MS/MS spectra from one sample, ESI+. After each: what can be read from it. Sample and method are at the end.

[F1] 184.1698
ABUNDANT | 83.086 [C6H11+] 113.964 149.133 [C11H17+ (loss of H2O + NH3)] 167.143 [C11H19O+ (loss of NH3)] 184.170 [C11H22NO+ (precursor)]
LESS ABUNDANT | 81.070 [C6H9+] 93.070 [C7H9+ (loss of C4H13NO)] 95.086 [C7H11+ (loss of C4H11NO)] 97.065 [C6H9O+ (loss of C5H13N)] 97.101 [C7H13+ (loss of C4H9NO)] 100.076 [C5H10NO+ (loss of C6H12)] 106.037 107.086 [C8H11+ (loss of C3H11NO)] 109.101 [C8H13+ (loss of C3H9NO)] 111.080 [C7H11O+ (loss of C4H11N)] 114.091 [C6H12NO+ (loss of C5H10)] 114.966 121.101 [C9H13+ (loss of C2H9NO)] 123.117 [C9H15+ (loss of C2H7NO)] 125.097 [C8H13O+ (loss of C3H9N)] 125.133 [C9H17+ (loss of C2H5NO)] 128.107 [C7H14NO+ (loss of C4H8)] 131.975 132.977 165.978
LOW ABUNDANCE | 97.071 179.857
Result: The ion is C11H22NO+. RT 3.4 min.

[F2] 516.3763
ABUNDANT | 75.044 [C3H7O2+] 115.075 [C6H11O2+] 117.091 [C6H13O2+] 133.086 [C6H13O3+] 173.117 [C9H17O3+] 191.128 [C9H19O4+]
LESS ABUNDANT | 89.060 [C4H9O2+] 91.039 [C3H7O3+] 99.080 [C6H11O+] 175.133 [C9H19O3+] 231.159 [C12H23O4+] 233.172 249.169 [C12H25O5+] 307.211 499.344
LOW ABUNDANCE | 101.096 [C6H13O+] 105.990 184.097 [C9H14NO3+] 447.341
Result: C24H54NO10+; most likely C24H50O10 as [M+NH4]+. No structure assigned. RT 3.4 min.

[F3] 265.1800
ABUNDANT | 109.101 [C8H13+] 145.102 [C11H13+] 247.169 [C16H23O2+ (loss of H2O)] 265.177 [C16H25O3+ (precursor)]
LESS ABUNDANT | 81.070 [C6H9+] 91.055 [C7H7+] 93.070 [C7H9+] 95.086 [C7H11+] 105.070 [C8H9+] 107.086 [C8H11+] 107.938 119.086 [C9H11+] 123.080 [C8H11O+] 137.096 [C9H13O+] 139.075 [C8H11O2+] 149.096 [C10H13O+] 149.132 [C11H17+] 159.117 [C12H15+] 173.132 [C13H17+ (loss of C3H8O3)] 177.092 [C11H13O2+ (loss of C5H12O)] 187.112 [C13H15O+ (loss of C3H10O2)] 187.149 [C14H19+ (loss of C2H6O3)] 219.138 [C14H19O2+ (loss of C2H6O)] 229.159 [C16H21O+ (loss of 2 H2O)]
Result: The ion is C16H25O3+. RT 3.4 min.

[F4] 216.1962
ABUNDANT | 81.070 [C6H9+] 83.086 [C6H11+] 97.101 [C7H13+] 107.086 [C8H11+] 121.101 [C9H13+ (loss of C3H13NO2)] 163.148 [C12H19+ (loss of 2 H2O + NH3)] 181.159 [C12H21O+ (loss of H2O + NH3)] 198.185 [C12H24NO+ (loss of H2O)]
LESS ABUNDANT | 93.070 [C7H9+] 95.086 [C7H11+] 97.065 [C6H9O+] 100.076 [C5H10NO+] 109.101 [C8H13+] 111.081 [C7H11O+] 114.091 [C6H12NO+] 123.117 [C9H15+ (loss of C3H11NO2)] 125.096 135.117 [C10H15+ (loss of C2H11NO2)] 139.112 [C9H15O+ (loss of C3H11NO)] 199.169 [C12H23O2+ (loss of NH3)] 216.196 [C12H26NO2+ (precursor)]
LOW ABUNDANCE | 79.054 [C6H7+] 83.049 85.065 [C5H9O+] 85.101 [C6H13+] 86.060 99.080 101.060 111.117 115.075 128.107 [C7H14NO+ (loss of C5H12O)] 129.091 137.133 139.148 142.123 143.107
Result: The ion is C12H26NO2+. RT 3.4 min.

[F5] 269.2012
ABUNDANT | 226.147 [C15H18N2+•]
LESS ABUNDANT | 211.123 [C14H15N2+ (loss of C4H10)] 269.201 [C18H25N2+ (precursor)]
LOW ABUNDANCE | 184.100 227.155
Result: C18H25N2+; most likely C18H24N2 as [M+H]+. No structure assigned. RT 3.5 min.
Candidates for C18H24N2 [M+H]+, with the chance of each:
  0.20 4-N-phenyl-1-N,4-N-di(propan-2-yl)benzene-1,4-diamine, CC(C)Nc1ccc(N(c2ccccc2)C(C)C)cc1
  0.03 N-propan-2-yl-4-[4-(propan-2-ylamino)phenyl]aniline, CC(C)Nc1ccc(-c2ccc(NC(C)C)cc2)cc1
  0.77 none of these

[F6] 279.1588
ABUNDANT | 93.070 [C7H9+] 95.086 [C7H11+] 107.086 [C8H11+] 109.101 [C8H13+] 121.101 [C9H13+] 131.086 [C10H11+] 135.117 [C10H15+] 149.024 [C8H5O3+] 173.132 [C13H17+] 187.148 [C14H19+ (loss of C2H4O4)] 215.143 [C15H19O+ (loss of CH2O2 + H2O)] 233.154 [C15H21O2+ (loss of CH2O2)] 279.158 [C16H23O4+ (precursor)]
LESS ABUNDANT | 79.055 [C6H7+] 81.070 [C6H9+] 91.054 [C7H7+] 105.070 [C8H9+] 119.086 [C9H11+] 125.096 [C8H13O+] 133.101 [C10H13+] 139.039 [C7H7O3+] 139.112 [C9H15O+] 145.101 [C11H13+] 159.081 [C11H11O+] 159.117 [C12H15+] 163.075 [C10H11O2+] 171.117 [C13H15+] 173.097 [C12H13O+] 177.091 [C11H13O2+] 191.107 [C12H15O2+ (loss of C4H8O2)] 201.127 [C14H17O+ (loss of C2H6O3)] 205.086 [C12H13O3+ (loss of C4H10O)] 219.138 [C14H19O2+ (loss of C2H4O2)] 243.139 [C16H19O2+ (loss of 2 H2O)] 261.066 261.148 [C16H21O3+ (loss of H2O)]
Result: C16H23O4+; most likely C16H22O4 as [M+H]+. No structure assigned. RT 3.5 min.

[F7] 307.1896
ABUNDANT | 261.185 [C17H25O2+ (loss of CH2O2)] 307.190 [C18H27O4+ (precursor)]
LESS ABUNDANT | 95.086 [C7H11+] 143.010 161.096 [C11H13O+] 169.102 185.132 [C14H17+] 187.112 [C13H15O+] 215.179 [C16H23+ (loss of C2H4O4)] 225.164 [C17H21+ (loss of CH6O4)] 243.174 [C17H23O+ (loss of CH2O2 + H2O)] 289.181 [C18H25O3+ (loss of H2O)]
LOW ABUNDANCE | 81.070 85.065 [C5H9O+] 93.070 98.060 100.076 107.086 [C8H11+] 109.101 125.096 145.101 147.117 151.112 159.117 173.096 173.132 175.111 199.149 201.164 243.092 261.103 271.169 271.205 279.076 289.214 290.210
Result: The ion is C18H27O4+. RT 3.5 min.

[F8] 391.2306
ABUNDANT | 177.088 [C7H9N6+] 207.099 [C8H11N6O+] 283.151
LOW ABUNDANCE | 149.023 253.141 [C9H21N2O6+] 269.136 301.161 [C11H21N6O4+ (loss of C4H10O2)] 329.193 [C13H25N6O4+ (loss of C2H6O2)]
Result: Putatively Hexa(methoxymethyl)melamine (C15H30N6O6, [M+H]+): COCN(COC)c1nc(N(COC)COC)nc(N(COC)COC)n1. Compound class: Organic nitrogen compounds / Organonitrogen compounds. RT 3.5 min.

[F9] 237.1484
ABUNDANT | 111.044 [C6H7O2+] 121.101 [C9H13+] 159.117 [C12H15+ (loss of C2H6O3)] 219.138 [C14H19O2+ (loss of H2O)] 237.146 [C14H21O3+ (precursor)]
LESS ABUNDANT | 81.070 [C6H9+] 83.049 [C5H7O+] 93.070 [C7H9+] 95.085 [C7H11+] 99.044 [C5H7O2+] 107.086 [C8H11+] 109.101 [C8H13+] 119.086 [C9H11+] 131.086 [C10H11+] 133.101 [C10H13+] 145.101 [C11H13+ (loss of C3H8O3)] 157.101 [C12H13+ (loss of C2H8O3)] 161.096 [C11H13O+ (loss of C3H8O2)] 173.133 [C13H17+ (loss of CH2O2 + H2O)] 177.091 [C11H13O2+ (loss of C3H8O)] 177.126 179.106 [C11H15O2+ (loss of C3H6O)] 183.116 [C14H15+ (loss of 3 H2O)] 191.142 201.127 [C14H17O+ (loss of 2 H2O)]
LOW ABUNDANCE | 105.070 135.081 135.117 137.096 143.086 147.117 149.096 163.075 172.977 201.164 219.173
Result: C14H21O3+; most likely C14H20O3 as [M+H]+. No structure assigned. RT 3.5 min.

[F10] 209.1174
ABUNDANT | 95.049 [C6H7O+] 99.044 [C5H7O2+] 121.101 [C9H13+ (loss of C3H4O3)] 145.101 [C11H13+ (loss of CH2O2 + H2O)] 163.112 [C11H15O+ (loss of CH2O2)]
LESS ABUNDANT | 81.070 [C6H9+] 84.960 85.065 [C5H9O+] 93.070 [C7H9+] 105.070 [C8H9+] 107.086 [C8H11+] 109.065 [C7H9O+] 119.086 [C9H11+ (loss of C3H6O3)] 127.075 [C7H11O2+ (loss of C5H6O)] 135.117 [C10H15+ (loss of C2H2O3)] 181.122 [C11H17O2+ (loss of CO)] 191.107 [C12H15O2+ (loss of H2O)]
LOW ABUNDANCE | 79.055 [C6H7+] 83.049 91.054 95.085 97.065 109.101 [C8H13+] 117.070 121.065 125.096 131.086 135.081 147.117 149.096 149.133 163.148 173.096 173.133 191.143 209.116 [C12H17O3+ (precursor)]
Result: The ion is C12H17O3+. RT 3.6 min.

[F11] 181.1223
ABUNDANT | 121.101 [C9H13+ (loss of C2H4O2)]
LESS ABUNDANT | 93.070 [C7H9+ (loss of C4H8O2)] 99.044 [C5H7O2+ (loss of C6H10)] 107.086 [C8H11+ (loss of C3H6O2)] 111.969 119.085 [C9H11+ (loss of C2H6O2)] 123.080 [C8H11O+ (loss of C3H6O)] 135.117 [C10H15+ (loss of CH2O2)] 140.068 145.101 [C11H13+ (loss of 2 H2O)] 163.112 [C11H15O+ (loss of H2O)] 181.121 [C11H17O2+ (precursor)]
LOW ABUNDANCE | 79.055 [C6H7+] 81.070 84.960 91.054 95.086 [C7H11+ (loss of C4H6O2)] 105.070 116.972 121.065 125.043 129.979 133.017 135.081 157.974 163.075 163.148
Result: The ion is C11H17O2+. RT 3.6 min.

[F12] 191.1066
ABUNDANT | 105.070 [C8H9+ (loss of C4H6O2)] 109.065 [C7H9O+ (loss of C5H6O)] 119.086 [C9H11+ (loss of C3H4O2)] 121.101 [C9H13+ (loss of C3H2O2)] 135.117 [C10H15+ (loss of C2O2)] 139.982 145.101 [C11H13+ (loss of CH2O2)] 167.977 173.096 [C12H13O+ (loss of H2O)] 191.106 [C12H15O2+ (precursor)]
LESS ABUNDANT | 81.070 [C6H9+] 85.101 91.055 [C7H7+] 95.049 [C6H7O+ (loss of C6H8O)] 95.086 [C7H11+ (loss of C5H4O2)] 105.963 107.085 [C8H11+ (loss of C4H4O2)] 109.102 [C8H13+ (loss of C4H2O2)] 116.966 123.044 [C7H7O2+ (loss of C5H8)] 131.069 131.086 [C10H11+ (loss of C2H4O2)] 147.117 [C11H15+ (loss of CO2)] 149.097 [C10H13O+ (loss of C2H2O)] 163.112 [C11H15O+ (loss of CO)] 173.133
LOW ABUNDANCE | 117.070 [C9H9+ (loss of C3H6O2)] 121.065 [C8H9O+ (loss of C4H6O)] 133.101 [C10H13+ (loss of C2H2O2)] 149.954 150.026 184.120
Result: The ion is C12H15O2+. RT 3.6 min.

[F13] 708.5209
ABUNDANT | 567.499 [C35H67O5+]
LESS ABUNDANT | 83.086 [C6H11+] 85.101 [C6H13+] 95.086 [C7H11+] 97.101 [C7H13+]
LOW ABUNDANCE | 81.070 [C6H9+] 83.907 109.102 [C8H13+] 126.003 162.983 239.237 269.090 313.273 [C19H37O3+] 329.269 510.784
Result: The ion is C37H75NO9P+. Class: Glycerophospholipids. RT 3.6 min.

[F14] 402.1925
ABUNDANT | 81.070 [C6H9+] 102.055 [C4H8NO2+] 120.066 [C4H10NO3+] 187.075 [C12H11O2+] 216.122 [C10H18NO4+] 223.112 [C16H15O+] 228.123 [C11H18NO4+] 237.128 [C17H17O+] 265.122 [C18H17O2+] 283.133 [C18H19O3+] 384.181 [C22H26NO5+ (loss of H2O)]
LESS ABUNDANT | 109.065 [C7H9O+] 175.076 [C11H11O2+] 209.096 [C15H13O+] 210.113 [C11H16NO3+] 247.112 255.120 321.241 360.172
LOW ABUNDANCE | 133.029 157.065 171.080 [C12H11O+] 174.066 181.102 185.060 185.096 192.102 195.118 198.112 221.096 [C16H13O+] 227.109 228.143 253.855 291.096 366.172 402.187 [C22H28NO6+ (precursor)]
Result: Ion formula probably C22H28NO6+. RT 3.6 min.

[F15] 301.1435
ABUNDANT | 81.070 [C6H9+] 85.065 [C5H9O+] 95.086 [C7H11+] 171.080 [C12H11O+] 187.076 [C12H11O2+] 195.117 [C15H15+] 223.112 [C16H15O+ (loss of C2H6O3)] 237.127 [C17H17O+ (loss of CH2O2 + H2O)] 241.122 [C16H17O2+ (loss of C2H4O2)] 265.122 [C18H17O2+ (loss of 2 H2O)] 283.133 [C18H19O3+ (loss of H2O)] 301.147 [C18H21O4+ (precursor)]
LESS ABUNDANT | 97.065 [C6H9O+] 109.065 [C7H9O+] 109.101 [C8H13+] 119.086 [C9H11+] 125.060 [C7H9O2+] 127.075 [C7H11O2+] 157.065 [C11H9O+] 159.080 [C11H11O+] 175.075 [C11H11O2+] 181.101 [C14H13+] 183.081 [C13H11O+] 195.081 [C14H11O+] 197.097 [C14H13O+] 201.164 [C15H21+ (loss of C3O4)] 209.096 [C15H13O+ (loss of C3H8O3)] 213.128 [C15H17O+ (loss of C3H4O3)] 223.076 [C15H11O2+ (loss of C3H10O2)] 237.186 247.112 [C18H15O+ (loss of 3 H2O)] 247.170 255.138 [C17H19O2+ (loss of CH2O2)] 256.190 257.175 283.168
Result: The ion is C18H21O4+. RT 3.6 min.

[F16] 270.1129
ABUNDANT | 182.097 [C13H12N+ (loss of C3H4O3)] 185.071 210.091 [C14H12NO+ (loss of C2H4O2)] 213.066 224.083 [C15H12O2+•] 242.118 [C15H16NO2+ (loss of CO)]
LESS ABUNDANT | 105.034 [C7H5O+] 153.055 [C8H9O3+] 165.070 [C13H9+] 270.113 [C16H16NO3+ (precursor)]
LOW ABUNDANCE | 89.969 95.085 118.065 129.873 132.044 167.060 167.073 180.081 210.185 224.106 238.087 253.141
Result: C16H16NO3+; most likely C16H15NO3 as [M+H]+. No structure assigned. RT 3.6 min.

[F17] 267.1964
ABUNDANT | 87.044 [C4H7O2+] 88.047 213.164 [C16H21+ (loss of 3 H2O)] 231.175 [C16H23O+ (loss of 2 H2O)] 249.185 [C16H25O2+ (loss of H2O)] 267.196 [C16H27O3+ (precursor)]
LESS ABUNDANT | 95.086 [C7H11+] 98.984 105.070 [C8H9+] 107.086 [C8H11+] 109.101 [C8H13+] 111.081 [C7H11O+] 133.101 [C10H13+] 147.117 [C11H15+] 157.102 161.133 [C12H17+] 171.117 [C13H15+ (loss of C3H12O3)] 173.133 [C13H17+ (loss of C3H10O3)] 175.112 189.164 [C14H21+ (loss of C2H6O3)]
LOW ABUNDANCE | 119.086 [C9H11+] 121.101 [C9H13+] 123.080 [C8H11O+] 131.086 135.117 137.096 143.086 149.097 157.087 [C8H13O3+] 185.132 189.128 [C13H17O+ (loss of C3H10O2)] 193.122 203.144 [C14H19O+ (loss of C2H8O2)] 203.180 [C15H23+ (loss of CH2O2 + H2O)] 231.139 249.148
Result: The ion is C16H27O3+. RT 3.6 min.

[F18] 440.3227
ABUNDANT | 115.075 [C6H11O2+] 117.091 [C6H13O2+] 175.133 [C9H19O3+]
LESS ABUNDANT | 97.065 [C6H9O+] 173.117 [C9H17O3+] 231.159 [C12H23O4+] 233.176 [C12H25O4+]
LOW ABUNDANCE | 81.071 87.080 99.081 101.096 131.071 133.086 140.068 141.128 142.866 289.199 291.213 347.246 359.352
Result: C21H46NO8+; most likely C21H42O8 as [M+NH4]+. No structure assigned. Class: Organooxygen compounds. RT 3.6 min.
Candidates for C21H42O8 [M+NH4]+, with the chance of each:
  0.13 CC(O)COC(C)COC(C)COC(C)COC(C)COC(C)COCC1CO1 (in silico)
  0.87 none of these

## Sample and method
Sample origin: Amycolatopsis
Instrument: Q-Exactive
Preparation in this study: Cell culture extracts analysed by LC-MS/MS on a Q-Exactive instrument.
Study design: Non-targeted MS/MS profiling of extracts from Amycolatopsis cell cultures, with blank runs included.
Method: Q-Exactive LC-MS/MS
Material: cell culture extract
Title: Amycolatopsis Extracts
Repository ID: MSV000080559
